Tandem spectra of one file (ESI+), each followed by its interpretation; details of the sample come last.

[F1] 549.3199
514.282 (17) <C26H44NO7S+ loss of H2O + NH3>
496.272 (25) <C26H42NO6S+ loss of 2 H2O + NH3>
478.261 (45) <C26H40NO5S+ loss of H9NO3>
460.251 (100) <C26H38NO4S+ loss of H11NO4>
335.236 (50)
317.226 (21)
253.159 (10)
235.148 (12)
227.143 (15) <C16H19O+>
225.164 (9) <C17H21+>
211.148 (10) <C16H19+>
209.132 (20)
199.148 (11) <C15H19+>
197.133 (11)
183.117 (12) <C14H15+>
159.117 (9) <C12H15+>
157.101 (16) <C12H13+>
126.022 (59) <C2H8NO3S+>
Interpretation: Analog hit: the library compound | CC(CCC(=O)O)C1CCC2C3C(O)CC4CC(NCCS(=O)(=O)O)CCC4(C)C3CC(O)C12C | [M+NH4]+ | delta +15.9949 | +O. Formula C26H45NO8S, [M+NH4]+. The scaffold is a hypothesis. Eluted at 273 s.

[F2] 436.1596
383.113 (7) <C21H19O7+ loss of 2 H2O + NH3>
308.103 (11) <C19H16O4+•>
267.101 (4) <C17H15O3+>
243.101 (83) <C15H15O3+>
225.148 (5) <C13H21O3+>
159.028 (4) <C6H7O5+>
147.044 (8) <C9H7O2+>
141.018 (6) <C6H5O4+>
133.065 (69) <C9H9O+>
131.034 (4) <C5H7O4+>
123.044 (100) <C7H7O2+>
113.023 (6) <C5H5O3+>
107.049 (8) <C7H7O+>
105.070 (10) <C8H9+>
85.028 (13) <C4H5O2+>
Interpretation: C21H26NO9+; most likely C21H22O9 as [M+NH4]+. No structure assigned. (p = 0.97). Eluted at 274 s.
Chance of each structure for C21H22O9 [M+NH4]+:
Equol 7-O-glucuronide, O=C(O)C1OC(Oc2ccc3c(c2)OCC(c2ccc(O)cc2)C3)C(O)C(O)C1O: 0.27
Equol 4'-O-glucuronide, O=C(O)C1OC(Oc2ccc(C3COc4cc(O)ccc4C3)cc2)C(O)C(O)C1O: 0.09
something else: 0.64

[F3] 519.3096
466.261 (100) <C25H40NO5S+ loss of 2 H2O + NH3>
448.251 (21) <C25H38NO4S+ loss of H9NO3>
323.236 (16)
281.226 (24) <C21H29+>
199.148 (7) <C15H19+>
185.133 (6) <C14H17+>
173.132 (6) <C13H17+>
161.132 (9) <C12H17+>
159.117 (10) <C12H15+>
147.117 (8) <C11H15+>
133.101 (9) <C10H13+>
126.022 (37) <C2H8NO3S+>
121.101 (9) <C9H13+>
119.085 (9) <C9H11+>
107.085 (8) <C8H11+>
105.070 (7) <C8H9+>
95.085 (8) <C7H11+>
81.070 (8) <C6H9+>
Interpretation: C25H47N2O7S+; most likely C25H43NO7S as [M+NH4]+. No structure assigned. Class: Steroids and steroid derivatives. (p = 0.98). Eluted at 275 s.
Chance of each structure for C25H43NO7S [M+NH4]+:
CC(CC(=O)NCCS(=O)(=O)O)C1CCC2C3C(O)CC4CC(O)CCC4(C)C3CC(O)C12C: 0.16
CC(CC(=O)NCCS(=O)(=O)O)C1CCC2C3C(O)C(O)C4CC(O)CCC4(C)C3CCC12C (in silico): 0.12
CC12CCC(O)CC1CC(O)C1C2CC(O)C2(C)C(CCCC(=O)NCCS(=O)(=O)O)CCC12: 0.04
something else: 0.68

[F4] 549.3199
514.284 (20) <C26H44NO7S+ loss of H2O + NH3>
496.272 (60) <C26H42NO6S+ loss of 2 H2O + NH3>
478.261 (78) <C26H40NO5S+ loss of H9NO3>
460.250 (100) <C26H38NO4S+ loss of H11NO4>
353.246 (11)
335.236 (57)
317.225 (27)
253.158 (12)
235.148 (14)
227.142 (14) <C16H19O+>
209.132 (19)
183.117 (14) <C14H15+>
169.101 (12) <C13H13+>
159.117 (13) <C12H15+>
157.101 (16) <C12H13+>
126.022 (81) <C2H8NO3S+>
105.070 (11) <C8H9+>
95.085 (14) <C7H11+>
Interpretation: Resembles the [M+NH4]+ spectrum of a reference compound (CC(CCC(=O)O)C1CCC2C3C(O)CC4CC(NCCS(=O)(=O)O)CCC4(C)C3CC(O)C12C, m/z 533.3255); the precursor differs by +O. So [M+NH4]+ of C26H45NO8S. Treat the relationship as a lead only. Eluted at 276 s.

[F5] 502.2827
466.261 (63) <C25H40NO5S+ loss of 2 H2O>
448.251 (31)
341.247 (14) <C23H33O2+>
323.237 (35) <C23H31O+>
281.226 (19)
161.132 (13) <C12H17+>
159.117 (20) <C12H15+>
157.101 (13) <C12H13+>
147.117 (14) <C11H15+>
145.101 (15) <C11H13+>
133.101 (15) <C10H13+>
126.022 (100) <C2H8NO3S+>
121.101 (15) <C9H13+>
107.085 (16) <C8H11+>
105.070 (20) <C8H9+>
95.085 (18) <C7H11+>
93.070 (14) <C7H9+>
81.070 (15) <C6H9+>
Interpretation: Level 3: related to the [M+H]+ ion of Taurodeoxycholic acid, CC(CCC(=O)NCCS(=O)(=O)O)C1CCC2C3CCC4CC(O)CCC4(C)C3CC(O)C12C, with +O -CH2 (+1.9793 Da). Ion C25H44NO7S+, neutral C25H43NO7S. The formula is firmer than the structure. Eluted at 277 s.

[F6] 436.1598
383.112 (13) <C21H19O7+ loss of 2 H2O + NH3>
308.103 (13) <C19H16O4+•>
267.100 (8) <C17H15O3+>
243.101 (88) <C15H15O3+>
165.055 (5) <C9H9O3+>
159.029 (5) <C6H7O5+>
147.044 (12) <C9H7O2+>
141.018 (12) <C6H5O4+>
133.065 (94) <C9H9O+>
131.034 (7) <C5H7O4+>
123.044 (100) <C7H7O2+>
113.023 (6) <C5H5O3+>
107.049 (11) <C7H7O+>
105.070 (12) <C8H9+>
95.013 (6) <C5H3O2+>
85.028 (17) <C4H5O2+>
73.028 (5) <C3H5O2+>
58.065 (5)
Interpretation: The ion is C21H26NO9+. (p = 1.00). Eluted at 278 s.

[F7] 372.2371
372.237 (100) <precursor>
267.158 (11) <C15H23O4+>
193.122 (11) <C12H17O2+>
165.128 (8) <C11H17O+>
147.117 (23) <C11H15+>
144.102 (7) <C7H14NO2+>
123.117 (45) <C9H15+>
121.101 (4) <C9H13+>
119.085 (4) <C9H11+>
107.085 (4) <C8H11+>
105.070 (10) <C8H9+>
95.085 (5) <C7H11+>
85.028 (67) <C4H5O2+>
83.085 (5) <C6H11+>
81.070 (12) <C6H9+>
67.054 (4) <C5H7+>
60.081 (15) <C3H10N+>
57.034 (4) <C3H5O+>
Interpretation: Level 3: CAR 12:2;O2 | C19H33NO6 | [M+H]+. Eluted at 278 s.

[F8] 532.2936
496.271 (38) <C26H42NO6S+ loss of 2 H2O>
478.261 (66) <C26H40NO5S+ loss of 3 H2O>
460.251 (34) <C26H38NO4S+ loss of H8O4>
353.246 (15) <C24H33O2+>
335.236 (43) <C24H31O+>
211.148 (14) <C16H19+>
208.064 (20) <C7H14NO4S+>
196.027 (11) <C5H10NO5S+>
183.116 (13) <C14H15+>
169.101 (10) <C13H13+>
159.117 (11) <C12H15+>
157.101 (17) <C12H13+>
131.085 (10) <C10H11+>
126.022 (100) <C2H8NO3S+>
107.085 (11) <C8H11+>
95.085 (17) <C7H11+>
93.070 (12) <C7H9+>
81.070 (11) <C6H9+>
Interpretation: The ion is C26H46NO8S+. (p = 1.00). Eluted at 279 s.

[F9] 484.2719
484.272 (10) <precursor>
466.262 (70) <C25H40NO5S+ loss of H2O>
448.251 (18) <C25H38NO4S+ loss of 2 H2O>
341.247 (15) <C23H33O2+>
323.236 (29) <C23H31O+>
305.226 (10) <C23H29+>
281.226 (14)
199.148 (9) <C15H19+>
159.117 (15) <C12H15+>
145.101 (10) <C11H13+>
126.022 (100) <C2H8NO3S+>
121.101 (10) <C9H13+>
119.085 (11) <C9H11+>
107.085 (11) <C8H11+>
105.070 (14) <C8H9+>
95.085 (14) <C7H11+>
93.070 (11)
81.070 (12) <C6H9+>
Interpretation: Level 3: related to the [M+H-H2O]+ ion of taurohyocholic acid, CC(CCC(=O)NCCS(=O)(=O)O)C1CCC2C3C(O)C(O)C4CC(O)CCC4(C)C3CCC12C, with -CH2 (-14.0157 Da). Ion formula C25H42NO6S+. The formula is firmer than the structure. Eluted at 279 s.

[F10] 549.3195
532.292 (9) <C26H46NO8S+ loss of NH3>
514.283 (20) <C26H44NO7S+ loss of H2O + NH3>
496.272 (99) <C26H42NO6S+ loss of 2 H2O + NH3>
478.262 (78) <C26H40NO5S+ loss of H9NO3>
460.251 (45) <C26H38NO4S+ loss of H11NO4>
353.247 (11)
335.236 (38)
317.225 (12)
211.148 (17) <C16H19+>
209.132 (10)
208.063 (22)
183.116 (10) <C14H15+>
159.116 (11) <C12H15+>
157.101 (12) <C12H13+>
126.022 (100) <C2H8NO3S+>
95.085 (14) <C7H11+>
93.070 (10) <C7H9+>
81.070 (9) <C6H9+>
Interpretation: Level 3: related to the [M+NH4]+ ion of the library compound, CC(CCC(=O)O)C1CCC2C3C(O)CC4CC(NCCS(=O)(=O)O)CCC4(C)C3CC(O)C12C, with +O (+15.9949 Da). That gives C26H45NO8S ([M+NH4]+). Likely change: an extra oxygen (hydroxylated or oxidized form). The scaffold is a hypothesis. Eluted at 280 s.

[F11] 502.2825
466.261 (67) <C25H40NO5S+ loss of 2 H2O>
448.251 (31)
341.247 (15) <C23H33O2+>
323.236 (34) <C23H31O+>
281.226 (20)
161.132 (14) <C12H17+>
159.117 (19) <C12H15+>
147.117 (11) <C11H15+>
145.101 (13) <C11H13+>
133.101 (13) <C10H13+>
126.022 (100) <C2H8NO3S+>
121.101 (12) <C9H13+>
119.085 (13) <C9H11+>
107.085 (15) <C8H11+>
105.070 (13) <C8H9+>
95.085 (18) <C7H11+>
93.070 (12) <C7H9+>
81.070 (13) <C6H9+>
Interpretation: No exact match. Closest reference: Taurodeoxycholic acid, CC(CCC(=O)NCCS(=O)(=O)O)C1CCC2C3CCC4CC(O)CCC4(C)C3CC(O)C12C ([M+H]+ 500.3040), shifted by +1.9793 (+O -CH2). Likely C25H43NO7S, observed as [M+H]+. The formula is firmer than the structure. Eluted at 281 s.

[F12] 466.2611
466.261 (43) <precursor>
448.251 (36)
323.236 (37) <C23H31O+>
305.226 (15)
281.226 (26)
161.132 (19) <C12H17+>
159.117 (22) <C12H15+>
147.117 (14) <C11H15+>
145.101 (18) <C11H13+>
133.101 (18) <C10H13+>
126.022 (100) <C2H8NO3S+>
121.101 (19) <C9H13+>
119.085 (21) <C9H11+>
107.085 (18) <C8H11+>
105.070 (17) <C8H9+>
95.085 (17) <C7H11+>
93.070 (20) <C7H9+>
81.070 (16) <C6H9+>
Interpretation: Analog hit: (((7a,12b)-7,12-dihydroxy-24-oxocholan-24-yl)amino)ethanesulfonic acid | CC(CCC(=O)NCCS(=O)(=O)O)C1CCC2C3C(O)CC4CCCCC4(C)C3CC(O)C12C | [M+H-2H2O]+ | delta +1.9793 | +O -CH2. That gives C25H40NO5S+. The link is tentative. Possibly an in-source product of F9. Eluted at 281 s.

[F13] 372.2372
372.237 (100) <precursor>
295.153 (5) <C16H23O5+ loss of C3H11NO>
193.122 (12) <C12H17O2+>
175.111 (12) <C12H15O+>
165.127 (5) <C11H17O+>
157.101 (8) <C12H13+>
147.117 (20) <C11H15+>
133.101 (7) <C10H13+>
119.085 (6) <C9H11+>
105.070 (8) <C8H9+>
97.065 (5) <C6H9O+>
91.054 (7) <C7H7+>
85.028 (100) <C4H5O2+>
81.070 (12) <C6H9+>
79.054 (5) <C6H7+>
67.054 (5) <C5H7+>
60.081 (19) <C3H10N+>
57.034 (5) <C3H5O+>
Interpretation: Fragments are those of a acylcarnitine. Mass fits CAR 12:2;O2, C19H33NO6, as [M+H]+. Eluted at 282 s.

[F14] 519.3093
484.274 (16) <C25H42NO6S+ loss of H2O + NH3>
466.261 (100) <C25H40NO5S+ loss of 2 H2O + NH3>
448.251 (23) <C25H38NO4S+ loss of H9NO3>
341.246 (9) <C23H33O2+>
323.236 (28)
305.226 (13)
281.226 (20)
199.148 (10) <C15H19+>
161.133 (10) <C12H17+>
159.117 (14) <C12H15+>
147.117 (9) <C11H15+>
133.101 (11) <C10H13+>
126.022 (80) <C2H8NO3S+>
121.101 (9) <C9H13+>
119.085 (10) <C9H11+>
109.101 (9) <C8H13+>
107.085 (10) <C8H11+>
95.085 (15) <C7H11+>
Interpretation: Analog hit: a known compound | CC(CCC(=O)O)C1CCC2C3C(O)CC4CC(NCCS(=O)(=O)O)CCC4(C)C3CCC12C | [M+NH4]+ | delta +1.9793 | +O -CH2. Formula C25H43NO7S, [M+NH4]+. Treat the relationship as a lead only. Eluted at 282 s.

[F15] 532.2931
514.284 (9) <C26H44NO7S+ loss of H2O>
496.272 (37) <C26H42NO6S+ loss of 2 H2O>
478.261 (57) <C26H40NO5S+ loss of 3 H2O>
460.250 (27) <C26H38NO4S+ loss of H8O4>
353.247 (21) <C24H33O2+>
335.236 (35) <C24H31O+>
211.148 (13) <C16H19+>
208.063 (24) <C7H14NO4S+>
159.116 (10) <C12H15+>
157.101 (9) <C12H13+>
145.101 (9) <C11H13+>
126.022 (100) <C2H8NO3S+>
119.085 (8) <C9H11+>
105.070 (9) <C8H9+>
95.085 (16) <C7H11+>
93.070 (8) <C7H9+>
81.070 (8) <C6H9+>
55.054 (9) <C4H7+>
Interpretation: The ion is C26H46NO8S+. Class: Steroids and steroid derivatives. (p = 1.00). Eluted at 282 s.

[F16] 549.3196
532.295 (14)
514.281 (14) <C26H44NO7S+ loss of H2O + NH3>
496.272 (66) <C26H42NO6S+ loss of 2 H2O + NH3>
478.262 (48) <C26H40NO5S+ loss of H9NO3>
460.251 (17)
353.246 (10)
335.236 (30)
211.147 (11) <C16H19+>
208.064 (21) <C7H14NO4S+>
159.117 (11) <C12H15+>
157.101 (10) <C12H13+>
147.116 (9) <C11H15+>
145.101 (10) <C11H13+>
133.101 (8) <C10H13+>
126.022 (100) <C2H8NO3S+>
107.085 (8) <C8H11+>
95.085 (15) <C7H11+>
81.070 (9) <C6H9+>
Interpretation: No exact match. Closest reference: Taurocholic acid, CC(CCC(=O)NCCS(=O)(=O)O)C1CCC2C3C(O)CC4CC(O)CCC4(C)C3CC(O)C12C ([M+NH4]+ 533.3255), shifted by +15.9949 (+O). Ion C26H49N2O8S+, neutral C26H45NO8S. Reads as an extra oxygen (hydroxylated or oxidized form). The formula is firmer than the structure. Eluted at 283 s.

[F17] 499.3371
482.312 (17) <C26H44NO7+ loss of NH3>
464.302 (33) <C26H42NO6+ loss of H2O + NH3>
446.289 (71) <C26H40NO5+ loss of 2 H2O + NH3>
428.279 (91) <C26H38NO4+ loss of H9NO3>
410.267 (100) <C26H36NO3+ loss of H11NO4>
335.236 (60) <C24H31O+>
317.226 (30)
235.148 (17) <C18H19+>
227.143 (16) <C16H19O+>
211.148 (18) <C16H19+>
209.132 (31) <C16H17+>
197.133 (19) <C15H17+>
183.117 (16) <C14H15+>
159.117 (16) <C12H15+>
158.082 (16) <C7H12NO3+>
157.101 (26) <C12H13+>
133.101 (15) <C10H13+>
76.039 (44) <C2H6NO2+>
Interpretation: C26H47N2O7+; most likely C26H43NO7 as [M+NH4]+. No structure assigned. (p = 0.80). Eluted at 284 s.

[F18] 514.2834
496.272 (16) <C26H42NO6S+ loss of H2O>
478.260 (65) <C26H40NO5S+ loss of 2 H2O>
460.251 (41) <C26H38NO4S+ loss of 3 H2O>
353.247 (28) <C24H33O2+>
335.237 (47) <C24H31O+>
317.227 (12) <C24H29+>
211.148 (14) <C16H19+>
208.063 (25) <C7H14NO4S+>
157.101 (13) <C12H13+>
145.101 (13) <C11H13+>
143.085 (12) <C11H11+>
126.022 (100) <C2H8NO3S+>
119.085 (11) <C9H11+>
107.085 (12) <C8H11+>
105.070 (13) <C8H9+>
95.085 (15) <C7H11+>
93.070 (10) <C7H9+>
55.054 (12) <C4H7+>
Interpretation: C26H44NO7S+; most likely C26H43NO7S as [M+H]+. No structure assigned. Class: Steroids and steroid derivatives. (p = 0.93). Eluted at 284 s.
Chance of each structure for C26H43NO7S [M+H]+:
7-oxo-taurodeoxycholate, CC(CCC(=O)NCCS(=O)(=O)O)C1CCC2C3C(=O)CC4CC(O)CCC4(C)C3CC(O)C12C: 0.07
CC(CCC(=O)NCCS(=O)(=O)O)C1CCC2C3C(=O)C(O)C4CC(O)CCC4(C)C3CCC12C (in silico): 0.06
something else: 0.87

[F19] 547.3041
512.268 (41) <C26H42NO7S+ loss of H2O + NH3>
494.256 (100) <C26H40NO6S+ loss of 2 H2O + NH3>
476.246 (37) <C26H38NO5S+ loss of H9NO3>
458.235 (13) <C26H36NO4S+ loss of H11NO4>
369.241 (30)
351.231 (21)
333.222 (19)
253.195 (44)
159.117 (15) <C12H15+>
157.101 (15) <C12H13+>
147.117 (15) <C11H15+>
145.101 (16) <C11H13+>
131.085 (14) <C10H11+>
126.022 (95) <C2H8NO3S+>
119.085 (12) <C9H11+>
105.070 (14) <C8H9+>
93.070 (15) <C7H9+>
81.070 (14) <C6H9+>
Interpretation: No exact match. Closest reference: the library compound, CC(CCC(=O)O)C1CCC2C3C(O)CC4CC(NCCS(=O)(=O)O)CCC4(C)C3CC(O)C12C ([M+NH4]+ 533.3255), shifted by +13.9793 (+O -H2). That gives C26H43NO8S ([M+NH4]+). The scaffold is a hypothesis. Eluted at 284 s.

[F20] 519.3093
484.272 (13) <C25H42NO6S+ loss of H2O + NH3>
466.261 (100) <C25H40NO5S+ loss of 2 H2O + NH3>
448.251 (25) <C25H38NO4S+ loss of H9NO3>
341.246 (9) <C23H33O2+>
323.236 (20)
305.225 (9)
281.226 (15)
161.132 (11) <C12H17+>
159.116 (13) <C12H15+>
157.101 (8)
145.101 (9) <C11H13+>
133.101 (9) <C10H13+>
126.022 (68) <C2H8NO3S+>
119.085 (10) <C9H11+>
109.101 (9) <C8H13+>
107.085 (10) <C8H11+>
105.070 (10) <C8H9+>
95.085 (13) <C7H11+>
Interpretation: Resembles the [M+NH4]+ spectrum of a known compound (CC(CCC(=O)O)C1CCC2C3C(O)CC4CC(NCCS(=O)(=O)O)CCC4(C)C3CCC12C, m/z 517.3306); the precursor differs by +O -CH2. Ion C25H47N2O7S+, neutral C25H43NO7S. The link is tentative. Eluted at 286 s.

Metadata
Organism or sample type: Mus musculus
Acquired on: Q Exactive
Sample metadata: genotype: Baat knockout; material: gallbladder; extract: 70% methanol
Project: BAAT knockout mouse metabolome
Tags: Mouse, bile acid, BAAT
